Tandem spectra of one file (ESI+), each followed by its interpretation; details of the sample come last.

{"Spectrum": "S1", "SelectedIonMz": 279.1326, "PrecursorCharge": "1+", "peak_mz": [91.0524, 114.0519, 116.0697, 119.0491, 134.0576, 136.0751, 137.0803, 162.0477, 178.1051, 247.1447, 262.1060, 277.1214, 279.1333], "h": [88, 44, 659, 107, 42, 999, 95, 42, 41, 42, 115, 68, 722], "ion": ["", "", "C5H10NO2+", "C8H7O+", "", "C8H10NO+", "", "", "", "", "C14H16NO4+ (loss of NH3)", "", "C14H19N2O4+ precursor"]}
Assignment: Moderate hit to tyrosyl-proline, NC(Cc1ccc(O)cc1)C(=O)N1CCCC1C(=O)O; C14H18N2O4 as [M+H]+. The formula is firmer than the structure. RT 2.1 min.

{"Spectrum": "S2", "SelectedIonMz": 547.3320, "PrecursorCharge": "1+", "peak_mz": [87.0428, 89.0589, 120.0804, 131.0704, 133.0850, 134.0862, 175.0914, 177.1116, 178.1128, 221.1372, 222.1374, 227.1114, 239.1439, 265.1633, 289.0733, 309.1875, 315.1545, 353.2144, 396.2307, 459.2862, 498.2792, 547.3339], "h": [39, 599, 73, 86, 978, 41, 43, 434, 51, 169, 40, 41, 52, 65, 49, 52, 50, 86, 41, 44, 42, 999], "ion": ["C4H7O2+", "C4H9O2+", "", "C6H11O3+", "C6H13O3+", "", "", "C8H17O4+", "", "C10H21O5+", "", "", "", "C12H25O6+", "", "C14H29O7+", "", "C16H33O8+", "", "", "", "C24H51O13+ precursor"]}
Assignment: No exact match. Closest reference: decaethylene glycol, OCCOCCOCCOCCOCCOCCOCCOCCOCCOCCO ([M+H]+ 459.2800), shifted by +88.0524 (+C4H8O2). That gives C24H50O13 ([M+H]+). Treat the relationship as a lead only. RT 3.1 min.

{"Spectrum": "S3", "SelectedIonMz": 321.2064, "PrecursorCharge": "1+", "peak_mz": [105.0684, 117.0695, 118.0719, 130.0801, 159.1182, 161.1320, 197.1330, 199.1451, 200.1500, 227.1431, 228.1444, 239.1528, 239.1783, 245.1535, 257.1873, 258.1910, 285.1855, 286.1868, 303.1924, 304.2008, 319.1222, 321.2076], "h": [89, 185, 114, 77, 201, 122, 191, 467, 103, 352, 77, 117, 200, 217, 999, 203, 612, 259, 280, 98, 82, 101], "ion": ["C8H9+", "C9H9+", "", "", "", "C12H17+", "", "", "", "C16H19O+ (loss of C3H10O3)", "", "", "C18H23+ (loss of CH6O4)", "C16H21O2+ (loss of C3H8O2)", "C18H25O+ (loss of CH2O2 + H2O)", "", "", "", "C19H27O3+ (loss of H2O)", "", "", "C19H29O4+ precursor"]}
Assignment: Composition C19H29O4+; not identified further. Another ion of the same compound would help confirm this. RT 3.9 min.

{"Spectrum": "S4", "SelectedIonMz": 195.1370, "PrecursorCharge": "1+", "peak_mz": [81.0691, 89.0567, 95.0855, 107.0638, 119.0816, 135.1151, 144.1562, 159.1187, 177.1267, 185.0780, 195.1363], "h": [93, 125, 121, 53, 74, 212, 70, 99, 334, 61, 999], "ion": ["C6H9+", "", "C7H11+", "", "", "C10H15+ (loss of C2H4O2)", "", "", "C12H17O+ (loss of H2O)", "", "C12H19O2+ precursor"]}
Assignment: Composition C12H19O2+; not identified further. RT 5.4 min.
Possible structures for C12H18O2 [M+H]+ (probability): CC12CCC(CC1=O)C1(CCCC1)O2: 6%; Cucujolide IX, O=C1CC=CCC=CCCCCCO1: 4%; not listed: 90%

{"Spectrum": "S5", "SelectedIonMz": 312.1581, "PrecursorCharge": "1+", "peak_mz": [112.0768, 112.1154, 115.0516, 131.0516, 131.0906, 141.0702, 142.0721, 151.1155, 169.0644, 170.0672, 185.0240, 197.0615, 199.0547, 199.0754, 200.0777, 204.0763, 213.0864, 227.0692, 228.0715, 268.2233, 293.2078, 312.1596], "h": [254, 75, 95, 170, 84, 280, 71, 97, 639, 176, 168, 207, 79, 220, 112, 88, 82, 822, 210, 95, 121, 999], "ion": ["", "", "", "", "", "C11H9+", "", "", "C12H9O+", "", "", "", "", "C13H11O2+", "", "C12H12O3+•", "", "C14H11O3+ (loss of C5H11N)", "", "", "", "C19H22NO3+ precursor"]}
Assignment: Composition C19H22NO3+; not identified further. RT 5.5 min.

{"Spectrum": "S6", "SelectedIonMz": 476.2742, "PrecursorCharge": "1+", "peak_mz": [89.0590, 120.9661, 145.9948, 154.9436, 165.0891, 195.0013, 265.2517, 313.2739, 314.2682, 339.2531, 339.2910, 340.2852, 354.2726, 411.1240, 415.2231, 417.1469, 431.7393, 433.2306, 434.2340, 437.2933, 460.2798, 476.2778], "h": [44, 85, 42, 48, 85, 110, 43, 377, 87, 47, 106, 48, 44, 70, 172, 41, 43, 911, 117, 41, 56, 999], "ion": ["", "", "", "", "", "C3H9NaO6P+", "", "C19H37O3+", "", "", "", "", "", "", "", "", "", "C19H39NaO7P+ (loss of C2H5N)", "", "", "", ""]}
Assignment: [M+Na]+ of C21H44NO7P. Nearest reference: LPE 16:0; the fit is partial. RT 5.9 min.

{"Spectrum": "S7", "SelectedIonMz": 834.5802, "PrecursorCharge": "1+", "peak_mz": [89.0587, 133.0843, 177.1128, 227.1996, 228.2043, 817.5538, 832.5485, 833.0521, 834.5817], "h": [93, 107, 42, 999, 147, 44, 47, 42, 548], "ion": ["", "", "", "C14H27O2+", "", "", "", "", "C44H85NO11P+ precursor"]}
Assignment: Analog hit: *OCC(COP(=O)(O)OCC(CO)O*)O* with * = 3 chains, 42:2 in total | [M+NH4]+ | delta -56.0626 | -C4H8. Formula C44H81O11P, [M+NH4]+. The formula is firmer than the structure. RT 6.3 min.

{"Spectrum": "S8", "SelectedIonMz": 256.2637, "PrecursorCharge": "1+", "peak_mz": [83.0851, 88.0759, 102.0904, 116.1051, 127.1459, 145.1393, 153.1266, 161.0887, 196.7800, 200.2073, 228.2866, 239.1225, 239.1454, 239.2044, 256.2623], "h": [9, 24, 53, 29, 8, 11, 6, 8, 10, 8, 10, 12, 9, 9, 999], "ion": ["C6H11+", "C4H10NO+", "C5H12NO+", "C6H14NO+", "", "", "", "", "", "", "", "", "", "", "C16H34NO+ precursor"]}
Assignment: Likely formula C16H33NO ([M+H]+, ion C16H34NO+). RT 7.1 min.

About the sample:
Sample origin: Homo sapiens
Acquired on: maXis impact HD
This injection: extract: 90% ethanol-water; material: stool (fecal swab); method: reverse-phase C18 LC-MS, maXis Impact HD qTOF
Project: American Gut Phase 1 - Metabolomics
Repository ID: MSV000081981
